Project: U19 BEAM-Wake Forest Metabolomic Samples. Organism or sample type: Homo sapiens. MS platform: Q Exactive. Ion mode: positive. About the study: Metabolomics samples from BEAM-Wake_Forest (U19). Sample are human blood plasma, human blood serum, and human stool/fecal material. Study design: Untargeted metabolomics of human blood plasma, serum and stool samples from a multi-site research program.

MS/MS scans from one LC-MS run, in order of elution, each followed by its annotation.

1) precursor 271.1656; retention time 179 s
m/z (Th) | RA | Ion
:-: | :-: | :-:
55.0548 | 11.0 | C4H7+
67.0546 | 2.1 | C5H7+
69.0702 | 3.6 | C5H9+
83.0606 | 10.8 | C4H7N2+ loss of C9H16O4
83.0857 | 4.5 | C6H11+ loss of C7H12N2O4
84.0446 | 32.3 | C4H6NO+ loss of C9H17NO3
85.0286 | 2.3 | 
97.1014 | 15.2 | C7H13+ loss of C6H10N2O4
101.0712 | 17.8 | C4H9N2O+ loss of C9H14O3
121.0652 | 2.2 | 
123.0808 | 2.1 | 
125.0965 | 25.3 | C8H13O+ loss of C5H10N2O3
126.0999 | 2.5 | 
129.0663 | 29.0 | C5H9N2O2+ loss of C8H14O2
130.0503 | 100.0 | C5H8NO3+ loss of C8H15NO
131.0536 | 5.9 | 
142.1231 | 11.3 | C8H16NO+ loss of C5H7NO3
144.0659 | 6.5 | 
147.0768 | 36.9 | C5H11N2O3+ loss of C8H12O
185.0813 | 2.1 | 
254.1388 | 4.9 | C13H20NO4+ loss of NH3
271.1658 | 8.4 | C13H23N2O4+ precursor
Best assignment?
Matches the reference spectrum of FA 8:1 amide of glutamine: C13H22N2O4, ion [M+H]+.

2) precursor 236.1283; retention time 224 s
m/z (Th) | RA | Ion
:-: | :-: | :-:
67.0547 | 7.9 | C5H7+ loss of C8H11NO3
81.0701 | 14.1 | C6H9+ loss of C7H9NO3
95.0858 | 16.4 | C7H11+ loss of C6H7NO3
107.0859 | 15.2 | C8H11+ loss of C5H7NO3
109.1016 | 13.8 | C8H13+ loss of C5H5NO3
122.9208 | 8.7 | 
123.0808 | 11.9 | C8H11O+ loss of C5H7NO2
133.1015 | 9.0 | C10H13+ loss of C3H5NO3
135.0811 | 21.7 | C9H11O+ loss of C4H7NO2
135.1170 | 9.5 | C10H15+ loss of C3H3NO3
137.0967 | 11.7 | C9H13O+ loss of C4H5NO2
149.1325 | 10.1 | C11H17+ loss of C2HNO3
159.1171 | 13.1 | C12H15+ loss of CH3NO3
163.0390 | 100.0 | C9H7O3+ loss of C4H11N
164.0430 | 13.5 | 
173.1330 | 10.0 | 
179.1072 | 22.1 | C11H15O2+ loss of C2H3NO
181.0862 | 10.1 | C10H13O3+ loss of C3H5N
208.1703 | 24.7 | 
209.1738 | 7.8 | 
219.1382 | 8.9 | 
236.1282 | 81.2 | C13H18NO3+ precursor
Which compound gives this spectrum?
The ion is C13H18NO3+. Estimated probability 0.95.

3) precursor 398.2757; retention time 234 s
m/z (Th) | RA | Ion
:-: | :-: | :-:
55.0548 | 14.3 | C4H7+
57.0704 | 30.9 | C4H9+
59.0497 | 100.0 | C3H7O+
60.0531 | 6.9 | 
71.0860 | 13.0 | C5H11+
83.0856 | 6.8 | C6H11+
87.0443 | 7.0 | C4H7O2+
89.0598 | 37.5 | C4H9O2+
91.8899 | 9.0 | 
101.0598 | 10.0 | C5H9O2+
101.0963 | 17.2 | C6H13O+
103.0391 | 23.4 | C4H7O3+
103.0755 | 17.4 | C5H11O2+
133.0865 | 18.7 | C6H13O3+
153.8885 | 6.7 | 
159.1380 | 39.2 | C9H19O2+
160.2075 | 6.8 | 
162.0817 | 7.1 | 
189.1486 | 10.0 | C10H21O3+
199.2107 | 7.5 | 
226.9800 | 6.8 | 
252.9654 | 8.0 | 
What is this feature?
Likely formula C18H36O8 ([M+NH4]+, ion C18H40NO8+). Likely class: Carboxylic acids and derivatives. Estimated probability 0.95.

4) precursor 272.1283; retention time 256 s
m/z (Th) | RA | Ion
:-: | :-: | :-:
55.0547 | 3.7 | 
62.9822 | 14.8 | 
70.0655 | 2.9 | 
81.0701 | 3.8 | 
90.9767 | 4.0 | 
95.0856 | 3.3 | 
98.0602 | 8.0 | C5H8NO+ loss of C11H10O2
109.1014 | 4.3 | C8H13+ loss of C8H5NO3
115.0544 | 3.1 | 
121.1014 | 4.3 | C9H13+ loss of C7H5NO3
135.0444 | 31.1 | C8H7O2+ loss of C8H11NO
143.0495 | 4.3 | C10H7O+ loss of C6H11NO2
171.0444 | 4.1 | C11H7O2+ loss of C5H11NO
193.1593 | 4.2 | 
195.1386 | 5.5 | 
201.0552 | 100.0 | C12H9O3+ loss of C4H9N
202.0588 | 13.6 | 
228.1962 | 6.4 | 
240.2326 | 4.7 | 
255.1595 | 3.4 | 
257.1748 | 3.3 | 
272.1284 | 60.4 | C16H18NO3+ precursor
Best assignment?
The ion is C16H18NO3+. Estimated probability 1.00.

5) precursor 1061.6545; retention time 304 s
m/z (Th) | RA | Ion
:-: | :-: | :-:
60.0813 | 2.2 | 
86.0965 | 11.2 | C5H12N+
91.8878 | 4.1 | 
104.1071 | 100.0 | C5H14NO+
105.1107 | 2.7 | 
105.9403 | 2.2 | 
146.9821 | 7.7 | C2H5NaO4P+
184.0740 | 6.1 | 
227.9694 | 2.0 | 
326.3437 | 2.6 | 
445.2292 | 2.0 | 
463.4823 | 2.3 | 
483.2481 | 12.2 | 
542.3239 | 5.3 | 
596.1409 | 2.1 | 
657.6609 | 2.0 | 
843.5836 | 2.6 | 
Which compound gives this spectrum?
The ion is C52H100N2NaO14P2+. Likely class: Glycerophospholipids. Estimated probability 0.91.

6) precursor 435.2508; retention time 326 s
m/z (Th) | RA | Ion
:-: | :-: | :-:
55.0548 | 8.9 | C4H7+
67.0547 | 22.2 | C5H7+
69.0703 | 12.9 | C5H9+
81.0701 | 33.4 | C6H9+
83.0857 | 11.1 | C6H11+
95.0857 | 47.1 | C7H11+
98.9843 | 39.4 | H4O4P+
105.0702 | 10.7 | C8H9+
107.0858 | 8.3 | C8H11+
109.1016 | 21.9 | C8H13+
121.1015 | 12.3 | C9H13+
147.1173 | 9.2 | C11H15+
149.1329 | 9.4 | C11H17+
155.0106 | 100.0 | C3H8O5P+
161.1330 | 9.1 | C12H17+
163.1484 | 10.6 | C12H19+
173.0216 | 8.0 | C3H10O6P+
245.2261 | 19.1 | C18H29+ loss of C3H11O7P
263.2373 | 58.9 | C18H31O+ loss of C3H9O6P
264.2411 | 11.7 | 
337.2743 | 55.4 | C21H37O3+ loss of H3PO4
338.2776 | 15.7 | 
Identity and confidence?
Likely formula C21H39O7P ([M+H]+, ion C21H40O7P+). Estimated probability 0.94.

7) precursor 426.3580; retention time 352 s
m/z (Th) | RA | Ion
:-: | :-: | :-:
57.0704 | 2.7 | 
60.0813 | 13.0 | C3H10N+
69.0703 | 2.0 | 
71.0859 | 2.3 | 
85.0286 | 100.0 | C4H5O2+
86.0319 | 4.2 | 
89.0597 | 10.7 | 
90.0633 | 2.3 | 
91.8878 | 2.7 | 
121.1011 | 2.0 | 
133.0864 | 4.3 | 
144.1024 | 2.1 | 
239.1492 | 2.5 | 
240.1525 | 3.5 | 
426.3581 | 31.9 | C25H48NO4+ precursor
Best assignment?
Fragments are those of a acylcarnitine. Mass fits CAR 18:1, C25H47NO4, as [M+H]+.

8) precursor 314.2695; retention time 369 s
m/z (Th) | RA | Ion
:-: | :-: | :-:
57.0705 | 19.9 | C4H9+
59.9079 | 5.8 | 
69.0703 | 5.9 | C5H9+
71.0860 | 10.5 | C5H11+
76.0396 | 100.0 | C2H6NO2+
81.0703 | 10.4 | C6H9+
83.0724 | 6.3 | 
83.0858 | 13.1 | C6H11+
85.1015 | 11.3 | C6H13+
90.9769 | 5.8 | 
95.0857 | 30.6 | C7H11+
97.1014 | 12.4 | C7H13+
100.8499 | 6.7 | 
109.1016 | 8.4 | C8H13+
123.0810 | 11.3 | 
123.1173 | 10.9 | C9H15+ loss of C9H21NO3
130.9356 | 6.9 | 
150.8663 | 5.8 | 
245.2267 | 7.9 | 
263.2375 | 8.9 | 
281.2473 | 9.1 | 
287.2567 | 7.8 | 
Identity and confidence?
[M+H]+ of C18H35NO3. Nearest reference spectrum N-palmitoylglycine, CCCCCCCCCCCCCCCC(=O)NCC(=O)O; the fit is partial, so an isomer is as likely. The spectrum does not place double bonds or branches.

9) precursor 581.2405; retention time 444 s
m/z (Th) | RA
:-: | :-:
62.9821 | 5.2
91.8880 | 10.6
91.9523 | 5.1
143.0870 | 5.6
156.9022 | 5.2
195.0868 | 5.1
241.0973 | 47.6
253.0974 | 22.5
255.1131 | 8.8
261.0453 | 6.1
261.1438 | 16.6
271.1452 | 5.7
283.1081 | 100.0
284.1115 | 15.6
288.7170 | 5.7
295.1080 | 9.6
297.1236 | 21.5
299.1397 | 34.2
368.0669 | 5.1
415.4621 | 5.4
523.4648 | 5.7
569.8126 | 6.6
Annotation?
No annotation.

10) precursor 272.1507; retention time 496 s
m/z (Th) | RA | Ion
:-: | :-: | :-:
88.0758 | 1.3 | 
90.9769 | 1.4 | 
91.8877 | 1.5 | 
107.0606 | 1.5 | 
124.0875 | 13.0 | C6H10N3+ loss of C8H8N2O
125.0909 | 1.3 | 
148.0875 | 6.6 | C8H10N3+ loss of C6H8N2O
149.0714 | 3.8 | C8H9N2O+ loss of C6H9N3
150.1031 | 2.4 | C8H12N3+ loss of C6H6N2O
172.0875 | 1.5 | 
184.8898 | 2.6 | 
189.1141 | 3.5 | C10H13N4+ loss of C4H5NO
190.0982 | 1.3 | 
205.0453 | 1.4 | 
213.1143 | 2.2 | C12H13N4+ loss of C2H5NO
230.1403 | 40.2 | C12H16N5+ loss of C2H2O
231.1247 | 17.1 | C12H15N4O+ loss of C2H3N
231.1435 | 6.3 | 
232.1280 | 3.6 | 
254.1401 | 1.5 | 
254.2486 | 1.4 | 
272.1508 | 100.0 | C14H18N5O+ precursor
What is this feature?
Formula C14H17N5O ([M+H]+), rings plus double bonds: 9. No structure assigned.

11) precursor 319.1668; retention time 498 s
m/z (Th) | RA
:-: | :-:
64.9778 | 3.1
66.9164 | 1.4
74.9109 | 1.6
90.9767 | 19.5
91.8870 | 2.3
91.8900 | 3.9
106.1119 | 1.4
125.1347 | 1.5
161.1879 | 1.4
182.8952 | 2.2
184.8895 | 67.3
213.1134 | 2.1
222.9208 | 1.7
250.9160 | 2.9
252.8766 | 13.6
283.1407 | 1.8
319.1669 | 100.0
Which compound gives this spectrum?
No confident match or formula.

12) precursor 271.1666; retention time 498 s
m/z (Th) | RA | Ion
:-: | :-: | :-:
69.0703 | 3.6 | C5H9+
87.0400 | 2.2 | 
90.9768 | 9.9 | 
92.0083 | 2.2 | 
95.0857 | 2.4 | C7H11+ loss of C7H8N6
97.0164 | 2.7 | 
124.0873 | 30.5 | C6H10N3+ loss of C8H9N3
135.0033 | 7.7 | 
137.9647 | 4.4 | 
143.9325 | 2.2 | 
148.0874 | 15.3 | C8H10N3+ loss of C6H9N3
149.0711 | 3.3 | 
155.9749 | 4.9 | 
184.8896 | 2.8 | 
189.1143 | 14.4 | C10H13N4+ loss of C4H6N2
198.7852 | 2.6 | 
220.8828 | 2.5 | 
230.1401 | 23.1 | C12H16N5+ loss of C2H3N
231.1243 | 9.1 | 
254.1406 | 5.4 | C14H16N5+ loss of NH3
254.2482 | 25.8 | 
271.1669 | 100.0 | C14H19N6+ precursor
Which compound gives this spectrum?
The ion is C14H19N6+. Another ion of the same compound would help confirm this. Estimated probability 0.93.
